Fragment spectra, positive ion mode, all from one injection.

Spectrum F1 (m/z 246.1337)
246.134 30 precursor
228.122 30 C11H18NO4+ (loss of H2O)
218.139 13 C10H20NO4+ (loss of CO)
200.128 100 C10H18NO3+ (loss of CH2O2)
182.117 15 C10H16NO2+ (loss of CH2O2 + H2O)
146.118 22 C7H16NO2+ (loss of C4H4O3)
131.058 30
106.086 12 C4H12NO2+ (loss of C7H8O3)
102.091 12 C5H12NO+ (loss of C6H8O4)
86.096 27 C5H12N+ (loss of C6H8O5)
Interpretation: Ion formula C11H20NO5+; adduct and structure open. Likely class: Carboxylic acids and derivatives. Estimated probability 0.99. It comes off at 0.5 min.

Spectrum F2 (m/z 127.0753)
127.075 38 precursor
110.024 74
109.065 23 C7H9O+ (loss of H2O)
85.028 100 C4H5O2+ (loss of C3H6)
81.070 75 C6H9+ (loss of CH2O2)
81.034 27 C5H5O+ (loss of C2H6O)
79.054 20 C6H7+ (loss of CH4O2)
71.049 23 C4H7O+ (loss of C3H4O)
67.935 29
57.034 19 C3H5O+ (loss of C4H6O)
Interpretation: Ion formula C7H11O2+; adduct and structure open. Estimated probability 0.99. It comes off at 0.6 min.

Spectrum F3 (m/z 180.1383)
180.138 100 precursor
174.985 6
136.112 24 C9H14N+ (loss of C2H4O)
77.995 3
72.055 3
68.918 2
Interpretation: Ion formula C11H18NO+; adduct and structure open. Estimated probability 0.99. It comes off at 1.0 min.

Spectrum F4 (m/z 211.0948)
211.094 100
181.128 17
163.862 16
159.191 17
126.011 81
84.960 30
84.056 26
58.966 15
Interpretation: Unassigned. It comes off at 1.0 min.

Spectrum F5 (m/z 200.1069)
200.107 100 precursor
182.096 2 C13H12N+ (loss of H2O)
176.981 4
128.950 2
107.049 25 C7H7O+ (loss of C6H7N)
106.065 2 C7H8N+ (loss of C6H6O)
94.065 11 C6H8N+ (loss of C7H6O)
93.057 6 C6H7N+•
59.956 1
57.954 1
Interpretation: C13H14NO+; most likely C13H13NO as [M+H]+. No structure assigned. Estimated probability 0.98. It comes off at 1.3 min.

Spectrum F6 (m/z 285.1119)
285.112 43 precursor
267.155 50
253.086 100 C16H13O3+ (loss of CH4O)
225.090 41 C15H13O2+ (loss of C2H4O2)
195.074 10
161.060 15 C10H9O2+ (loss of C7H8O2)
89.060 11
63.930 8
Interpretation: Ion formula C17H17O4+; adduct and structure open. Estimated probability 1.00. It comes off at 1.6 min.

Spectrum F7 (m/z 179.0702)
179.070 23 precursor
161.096 7
151.112 6
147.044 100 C9H7O2+ (loss of CH4O)
143.086 5
133.101 10
119.049 35 C8H7O+ (loss of C2H4O2)
105.070 5 C8H9+ (loss of C2H2O3)
91.054 7 C7H7+ (loss of C3H4O3)
71.049 6 C4H7O+ (loss of C6H4O2)
Interpretation: Ion formula C10H11O3+; adduct and structure open. Likely class: Cinnamic acids and derivatives. Estimated probability 1.00. It comes off at 1.6 min.

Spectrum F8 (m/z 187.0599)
155.034 100 C7H7O4+ (loss of CH4O)
141.054 15 C7H9O3+ (loss of CH2O2)
127.039 64 C6H7O3+ (loss of C2H4O2)
109.028 7 C6H5O2+ (loss of C2H6O3)
105.935 9
104.964 7
100.016 5
69.046 6
Interpretation: C8H11O5+; most likely C8H10O5 as [M+H]+. No structure assigned. Estimated probability 0.95. It comes off at 1.7 min.
Chance of each structure for C8H10O5 [M+H]+: 5,6-dimethoxybenzene-1,2,4-triol, COc1c(O)cc(O)c(O)c1OC 8%; 3,6-dimethoxybenzene-1,2,4-triol, COc1cc(O)c(OC)c(O)c1O (in silico) 7%; 2,4-dimethoxybenzene-1,3,5-triol, COc1c(O)cc(O)c(OC)c1O 4%; 4R-Talactone B, COC(=O)CC1=C(O)C(=O)OC1C 4%; not listed 77%

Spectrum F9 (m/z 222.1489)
222.149 100 precursor
163.074 7
136.112 71 C9H14N+ (loss of C4H6O2)
119.050 7 C8H7O+ (loss of C5H13NO)
93.994 5
87.044 37 C4H7O2+ (loss of C9H13N)
58.066 6 C3H8N+ (loss of C10H12O2)
52.045 5
Interpretation: Ion formula C13H20NO2+; adduct and structure open. Estimated probability 0.99. It comes off at 2.0 min.

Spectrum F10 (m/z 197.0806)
197.082 17 precursor
182.057 18 C9H10O4+•
179.106 12
174.044 14
165.055 45 C9H9O3+ (loss of CH4O)
151.039 32 C8H7O3+ (loss of C2H6O)
137.060 100 C8H9O2+ (loss of C2H4O2)
133.028 22 C8H5O2+ (loss of C2H8O2)
109.065 34 C7H9O+ (loss of C3H4O3)
91.054 11 C7H7+ (loss of C3H6O4)
Interpretation: Ion formula C10H13O4+; adduct and structure open. Estimated probability 1.00. It comes off at 2.0 min.

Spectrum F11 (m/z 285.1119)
285.111 65 precursor
267.156 26
253.086 100 C16H13O3+ (loss of CH4O)
238.060 6
225.091 52 C15H13O2+ (loss of C2H4O2)
221.060 23 C15H9O2+ (loss of C2H8O2)
193.065 9 C14H9O+ (loss of C3H8O3)
183.225 6
161.060 24 C10H9O2+ (loss of C7H8O2)
60.988 5
Interpretation: Ion formula C17H17O4+; adduct and structure open. Estimated probability 1.00. It comes off at 2.0 min.

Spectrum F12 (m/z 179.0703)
179.070 31 precursor
161.096 6
151.039 100 C8H7O3+ (loss of C2H4)
147.044 79 C9H7O2+ (loss of CH4O)
133.101 8
119.086 6
119.049 35 C8H7O+ (loss of C2H4O2)
105.070 5 C8H9+ (loss of C2H2O3)
91.054 5 C7H7+ (loss of C3H4O3)
83.049 8 C5H7O+ (loss of C5H4O2)
Interpretation: Ion formula C10H11O3+; adduct and structure open. Estimated probability 1.00. It comes off at 2.1 min.
Chance of each structure for C10H12O4 [M+H-H2O]+: beta-Hydroxypropiovanillone, COc1cc(C(=O)CCO)ccc1O 34%; not listed 66%

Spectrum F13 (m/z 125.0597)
125.060 59 precursor
111.044 100 C6H7O2+ (loss of CH2)
110.036 39 C6H6O2+•
102.970 15
97.008 18
93.034 13 C6H5O+ (loss of CH4O)
84.960 66
79.054 13 C6H7+ (loss of CH2O2)
65.039 47 C5H5+ (loss of C2H4O2)
55.935 39
Interpretation: Ion formula C7H9O2+; adduct and structure open. Possibly formed in the source. Estimated probability 1.00. It comes off at 2.1 min.

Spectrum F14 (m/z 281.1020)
281.101 31 precursor
263.092 73 C14H15O5+ (loss of H2O)
241.039 23
235.096 23 C13H15O4+ (loss of CH2O2)
223.095 37
221.081 62 C12H13O4+ (loss of C2H4O2)
220.074 21 C12H12O4+•
191.070 25 C11H11O3+ (loss of C3H6O3)
181.086 19 C10H13O3+ (loss of C4H4O3)
81.034 100 C5H5O+
Interpretation: Ion formula C14H17O6+; adduct and structure open. Estimated probability 0.99. It comes off at 2.1 min.

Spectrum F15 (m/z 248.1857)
248.185 100 precursor
230.175 81 C12H24NO3+ (loss of H2O)
212.165 45 C12H22NO2+ (loss of 2 H2O)
194.153 7 C12H20NO+ (loss of 3 H2O)
160.076 9
95.085 5 C7H11+ (loss of C5H15NO4)
81.070 6 C6H9+ (loss of C6H17NO4)
74.060 32 C3H8NO+ (loss of C9H18O3)
62.060 7 C2H8NO+ (loss of C10H18O3)
56.050 9 C3H6N+ (loss of C9H20O4)
Interpretation: C12H26NO4+; most likely C12H25NO4 as [M+H]+. No structure assigned. Estimated probability 0.82. It comes off at 2.2 min.

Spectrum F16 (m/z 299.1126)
263.092 27 C14H15O5+ (loss of 2 H2O)
251.091 94 C13H15O5+ (loss of CH4O2)
236.068 39 C12H12O5+•
235.097 34 C13H15O4+ (loss of CH2O2 + H2O)
223.096 54 C12H15O4+ (loss of C2H4O3)
220.072 27 C12H12O4+•
208.073 23 C11H12O4+•
197.081 53 C10H13O4+ (loss of C4H6O3)
194.057 49 C10H10O4+•
192.078 100 C11H12O3+•
Interpretation: Best ion formula, uncertain: C14H19O7+. Estimated probability 0.51. It comes off at 2.2 min.

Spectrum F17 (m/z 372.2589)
372.259 9 precursor
327.201 64 C14H31O8+ (loss of C2H7N)
221.138 5
177.112 23 C8H17O4+ (loss of C8H21NO4)
133.086 86 C6H13O3+
89.060 100 C4H9O2+
87.044 5 C4H7O2+
51.925 4
Interpretation: C16H38NO8+; most likely C16H34O8 as [M+NH4]+. No structure assigned. Likely class: Organooxygen compounds. Estimated probability 0.95. It comes off at 2.3 min.
Chance of each structure for C16H34O8 [M+NH4]+: CCOCCOCCOCCOCCOCCOCCOCCO 20%; not listed 80%

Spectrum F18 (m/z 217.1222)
217.122 47 precursor
199.112 12 C14H15O+ (loss of H2O)
189.127 18 C13H17O+ (loss of CO)
171.117 100 C13H15+ (loss of CH2O2)
161.133 6 C12H17+ (loss of C2O2)
156.093 8
147.080 6 C10H11O+ (loss of C4H6O)
143.085 44 C11H11+ (loss of C3H6O2)
131.086 8 C10H11+ (loss of C4H6O2)
129.070 8 C10H9+ (loss of C4H8O2)
Interpretation: Ion formula C14H17O2+; adduct and structure open. Estimated probability 1.00. It comes off at 2.4 min.

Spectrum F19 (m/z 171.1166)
171.117 100 precursor
156.093 32 C12H12+•
148.977 6
143.085 64 C11H11+ (loss of C2H4)
142.078 7 C11H10+•
130.077 2
129.070 10 C10H9+ (loss of C3H6)
128.062 8 C10H8+•
105.070 2
89.071 2
Interpretation: Ion formula C13H15+; adduct and structure open. Estimated probability 0.99. It comes off at 2.4 min.

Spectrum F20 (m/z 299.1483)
299.147 40 precursor
281.138 19 C15H21O5+ (loss of H2O)
235.133 20 C14H19O3+ (loss of CH2O2 + H2O)
217.122 100 C14H17O2+ (loss of CH6O4)
199.112 16 C14H15O+ (loss of CH8O5)
189.127 33 C13H17O+ (loss of C2H6O5)
189.091 20 C12H13O2+ (loss of C3H10O4)
171.117 69 C13H15+ (loss of C2H8O6)
161.133 19 C12H17+ (loss of C3H6O6)
143.085 30 C11H11+ (loss of C4H12O6)
Interpretation: Ion formula C15H23O6+; adduct and structure open. Likely class: Prenol lipids. Estimated probability 0.96. It comes off at 2.4 min.

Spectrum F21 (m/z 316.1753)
299.149 42 C15H23O6+ (loss of NH3)
281.138 94 C15H21O5+ (loss of H2O + NH3)
263.127 19 C15H19O4+ (loss of 2 H2O + NH3)
245.117 23 C15H17O3+ (loss of H9NO3)
235.133 29 C14H19O3+ (loss of CH7NO3)
217.122 100 C14H17O2+ (loss of CH9NO4)
199.111 17 C14H15O+ (loss of CH11NO5)
189.127 25 C13H17O+ (loss of C2H9NO5)
189.091 22 C12H13O2+ (loss of C3H13NO4)
171.117 47 C13H15+ (loss of C2H11NO6)
Interpretation: Ion formula C15H26NO6+; adduct and structure open. Likely class: Prenol lipids. Estimated probability 1.00. It comes off at 2.4 min.

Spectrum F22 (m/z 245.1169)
245.116 69 precursor
227.084 15
217.123 26 C14H17O2+ (loss of CO)
199.111 67 C14H15O+ (loss of CH2O2)
181.101 15 C14H13+ (loss of CH2O2 + H2O)
171.117 100 C13H15+ (loss of C2H2O3)
171.080 53 C12H11O+ (loss of C3H6O2)
147.080 11 C10H11O+ (loss of C5H6O2)
143.086 48 C11H11+ (loss of C4H6O3)
129.070 11 C10H9+ (loss of C5H8O3)
Interpretation: Ion formula C15H17O3+; adduct and structure open. Estimated probability 1.00. Possibly an in-source product of F21. It comes off at 2.4 min.

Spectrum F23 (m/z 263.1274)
263.126 73 precursor
245.119 16
217.122 100 C14H17O2+ (loss of CH2O2)
199.112 32 C14H15O+ (loss of CH2O2 + H2O)
189.126 25 C13H17O+ (loss of C2H2O3)
189.091 31 C12H13O2+ (loss of C3H6O2)
171.117 62 C13H15+ (loss of C2H4O4)
161.132 17 C12H17+ (loss of C3H2O4)
143.085 34 C11H11+ (loss of C4H8O4)
105.070 17 C8H9+ (loss of C7H10O4)
Interpretation: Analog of 8,9-epoxy-14-oxo-germacra-1,10E,4,5Z,7,11-trienolide (C=C1C(=O)OC2C=C(C)CCC=C(C=O)C3OC3C12); mass difference +2.0157, +H2. That gives C15H18O4 ([M+H]+). The scaffold is a hypothesis. Possibly an in-source product of F21. It comes off at 2.4 min.

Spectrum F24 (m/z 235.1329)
235.131 100 precursor
217.122 41 C14H17O2+ (loss of H2O)
189.127 92 C13H17O+ (loss of CH2O2)
171.117 39 C13H15+ (loss of CH2O2 + H2O)
161.132 38 C12H17+ (loss of C2H2O3)
161.096 33 C11H13O+ (loss of C3H6O2)
143.086 26 C11H11+ (loss of C3H8O3)
133.101 23 C10H13+ (loss of C4H6O3)
119.085 25 C9H11+ (loss of C5H8O3)
69.034 24 C4H5O+ (loss of C10H14O2)
Interpretation: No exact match. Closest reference: artemisinin, CC1CCC2C(C)C(=O)OC3OC4(C)CCC1C32OO4 ([M+H-H2O]+ 265.1434), shifted by -30.0106 (-CH2O). That gives C14H19O3+. The scaffold is a hypothesis. Co-elutes with F20, which gives this ion as a fragment: possibly formed in the source. It comes off at 2.4 min.

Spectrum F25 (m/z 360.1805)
260.149 30 C12H22NO5+ (loss of C8H4)
220.118 9 C9H18NO5+ (loss of C11H8)
159.064 7
146.117 100 C7H16NO2+
123.117 29 C9H15+
115.039 9 C5H7O3+
106.086 10 C4H12NO2+
102.091 18 C5H12NO+
84.081 6 C5H10N+
81.070 9 C6H9+
Interpretation: Best ion formula, uncertain: C20H26NO5+. Estimated probability 0.79. It comes off at 2.4 min.

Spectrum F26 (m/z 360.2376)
360.238 94 precursor
260.149 18 C12H22NO5+ (loss of C6H12O)
220.118 13 C9H18NO5+ (loss of C9H16O)
159.065 15 C7H11O4+
146.117 100 C7H16NO2+
123.117 27 C9H15+
115.039 5 C5H7O3+
106.086 11 C4H12NO2+
102.091 27 C5H12NO+
81.070 12 C6H9+
Interpretation: C18H34NO6+; most likely C18H33NO6 as [M+H]+. No structure assigned. Estimated probability 0.97. It comes off at 2.5 min.
Chance of each structure for C18H33NO6 [M+H]+: COC(=O)CCC(=O)OC1CC(C)(C)N(OCC(C)(C)O)C(C)(C)C1 4%; CC(C)(O)CON1C(C)(C)CC(OC(=O)CCCC(=O)O)CC1(C)C 3%; CC1(C)CC(O)CC(C)(C)N1CCOCCOC(=O)CCCC(=O)O (in silico) 3%; not listed 90%

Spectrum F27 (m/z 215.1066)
215.107 40 precursor
197.096 23 C14H13O+ (loss of H2O)
187.112 17 C13H15O+ (loss of CO)
173.060 100 C11H9O2+ (loss of C3H6)
169.101 15 C13H13+ (loss of CH2O2)
169.065 12 C12H9O+ (loss of C2H6O)
157.065 20 C11H9O+ (loss of C3H6O)
145.065 56 C10H9O+ (loss of C4H6O)
144.057 19 C10H8O+•
95.086 10 C7H11+ (loss of C7H4O2)
Interpretation: Ion formula C14H15O2+; adduct and structure open. Estimated probability 0.99. It comes off at 2.6 min.

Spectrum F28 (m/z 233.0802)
233.081 37 precursor
215.107 7
203.070 13 C12H11O3+ (loss of CH2O)
197.096 6
190.062 3
185.060 3
173.060 100 C11H9O2+ (loss of C2H4O2)
157.065 5 C11H9O+ (loss of C2H4O3)
145.065 26 C10H9O+ (loss of C3H4O3)
144.057 16 C10H8O+•
Interpretation: Ion formula C13H13O4+; adduct and structure open. Estimated probability 1.00. It comes off at 2.6 min.

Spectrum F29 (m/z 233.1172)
233.116 8 precursor
215.106 8 C14H15O2+ (loss of H2O)
203.070 14 C12H11O3+ (loss of C2H6)
197.096 6 C14H13O+ (loss of 2 H2O)
185.059 4
173.060 100 C11H9O2+ (loss of C3H8O)
169.064 4
157.065 7 C11H9O+ (loss of C3H8O2)
145.065 27 C10H9O+ (loss of C4H8O2)
144.057 15 C10H8O+•
Interpretation: Ion formula C14H17O3+; adduct and structure open. Estimated probability 1.00. It comes off at 2.6 min.

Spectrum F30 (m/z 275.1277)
275.127 15 precursor
257.117 16 C16H17O3+ (loss of H2O)
233.081 41 C13H13O4+ (loss of C3H6)
215.070 100 C13H11O3+ (loss of C3H8O)
189.127 17 C13H17O+ (loss of C3H2O3)
185.096 64 C13H13O+ (loss of C3H6O3)
173.059 23 C11H9O2+ (loss of C5H10O2)
161.096 42 C11H13O+ (loss of C5H6O3)
145.065 15 C10H9O+ (loss of C6H10O3)
144.057 14 C10H8O+•
Interpretation: Ion formula C16H19O4+; adduct and structure open. Estimated probability 0.99. It comes off at 2.6 min.

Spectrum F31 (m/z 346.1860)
261.159 10
178.123 27 C11H16NO+ (loss of C5H12O6)
176.107 8 C11H14NO+ (loss of C5H14O6)
152.107 12 C9H14NO+ (loss of C7H14O6)
150.091 6 C9H12NO+ (loss of C7H16O6)
149.096 39 C10H13O+ (loss of C6H15NO6)
127.039 6 C6H7O3+
126.091 6
107.049 100 C7H7O+
85.028 17 C4H5O2+
Interpretation: Ion formula C16H28NO7+; adduct and structure open. Estimated probability 1.00. It comes off at 2.6 min.

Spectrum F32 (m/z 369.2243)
369.226 100 precursor
351.214 13 C18H32NaO5+ (loss of H2O)
351.176 1
167.069 1
Interpretation: C18H34NaO6+; most likely C18H34O6 as [M+Na]+. No structure assigned. Estimated probability 0.99. It comes off at 2.6 min.
Chance of each structure for C18H34O6 [M+Na]+: Phloionic acid, O=C(O)CCCCCCCC(O)C(O)CCCCCCCC(=O)O 14%; 13-(2,3-dihydroxycyclopentyl)-6,7-dihydroxytridecanoic acid, O=C(O)CCCCC(O)C(O)CCCCCCC1CCC(O)C1O 3%; not listed 83%

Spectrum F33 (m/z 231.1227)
231.122 25 precursor
175.096 62 C8H15O4+ (loss of C3H4O)
173.096 26
171.117 71
157.086 24 C8H13O3+ (loss of C3H6O2)
143.086 21
111.080 48 C7H11O+ (loss of C4H8O4)
83.086 100 C6H11+ (loss of C5H8O5)
57.034 20 C3H5O+ (loss of C8H14O4)
55.055 23 C4H7+ (loss of C7H12O5)
Interpretation: Ion formula C11H19O5+; adduct and structure open. Estimated probability 0.99. It comes off at 2.7 min.
Chance of each structure for C11H18O5 [M+H]+: 8-(oxiran-2-ylmethoxy)-8-oxooctanoic acid, O=C(O)CCCCCCC(=O)OCC1CO1 20%; not listed 80%

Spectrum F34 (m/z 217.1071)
217.107 46 precursor
173.081 32 C8H13O4+ (loss of C2H4O)
155.070 100 C8H11O3+ (loss of C2H6O2)
125.096 41 C8H13O+ (loss of C2H4O4)
111.044 33 C6H7O2+ (loss of C4H10O3)
107.085 33 C8H11+ (loss of C2H6O5)
97.101 74 C7H13+ (loss of C3H4O5)
83.086 35 C6H11+ (loss of C4H6O5)
79.054 26 C6H7+ (loss of C4H10O5)
55.055 67 C4H7+ (loss of C6H10O5)
Interpretation: Best ion formula, uncertain: C10H17O5+. Estimated probability 0.76. It comes off at 2.8 min.
Chance of each structure: Lactone G (AA-DEG), O=C1CCCCC(=O)OCCOCCO1 as [M+H]+ 9%; bis(2-hydroxyethyl) hexanedioate, O=C(CCCCC(=O)OCCO)OCCO as [M+H-H2O]+ 4%; not listed 87%

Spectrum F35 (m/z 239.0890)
239.089 100 precursor
221.117 9
181.086 5 C10H13O3+ (loss of H3NaO2)
179.107 7
161.096 5
133.101 5
125.059 5 C7H9O2+ (loss of C3H7NaO3)
99.044 5 C5H7O2+ (loss of C5H9NaO3)
95.049 11 C6H7O+ (loss of C4H9NaO4)
89.060 4 C4H9O2+ (loss of C6H7NaO3)
Interpretation: Ion formula C10H16NaO5+; adduct and structure open. Another ion of the same compound would help confirm this. Estimated probability 0.94. It comes off at 2.8 min.

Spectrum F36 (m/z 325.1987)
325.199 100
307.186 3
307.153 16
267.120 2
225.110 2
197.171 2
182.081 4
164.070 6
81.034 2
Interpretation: No annotation. It comes off at 2.8 min.

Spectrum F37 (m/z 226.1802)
226.180 100 precursor
181.049 6
155.070 6
150.091 8
116.071 71 C5H10NO2+ (loss of C8H14)
98.060 46 C5H8NO+ (loss of C8H16O)
87.044 6 C4H7O2+ (loss of C9H17N)
83.050 3 C5H7O+ (loss of C8H17NO)
73.028 5 C3H5O2+ (loss of C10H19N)
70.065 5 C4H8N+ (loss of C9H16O2)
Interpretation: Ion formula C13H24NO2+; adduct and structure open. Estimated probability 0.99. It comes off at 2.9 min.
Chance of each structure for C13H23NO2 [M+H]+: CC(C)(C)C1=CCN(CCCC(=O)O)CC1 (in silico) 13%; not listed 87%

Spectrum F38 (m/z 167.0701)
167.070 100 precursor
149.096 11
135.044 12 C8H7O2+ (loss of CH4O)
123.044 10 C7H7O2+ (loss of C2H4O)
121.101 8
121.065 7 C8H9O+ (loss of CH2O2)
107.085 15
107.049 16 C7H7O+ (loss of C2H4O2)
84.960 7
79.054 13 C6H7+ (loss of C3H4O3)
Interpretation: Ion formula C9H11O3+; adduct and structure open. Estimated probability 1.00. It comes off at 3.0 min.

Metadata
Source given for the study: environmental samples
Mass spectrometer: Q Exactive
Study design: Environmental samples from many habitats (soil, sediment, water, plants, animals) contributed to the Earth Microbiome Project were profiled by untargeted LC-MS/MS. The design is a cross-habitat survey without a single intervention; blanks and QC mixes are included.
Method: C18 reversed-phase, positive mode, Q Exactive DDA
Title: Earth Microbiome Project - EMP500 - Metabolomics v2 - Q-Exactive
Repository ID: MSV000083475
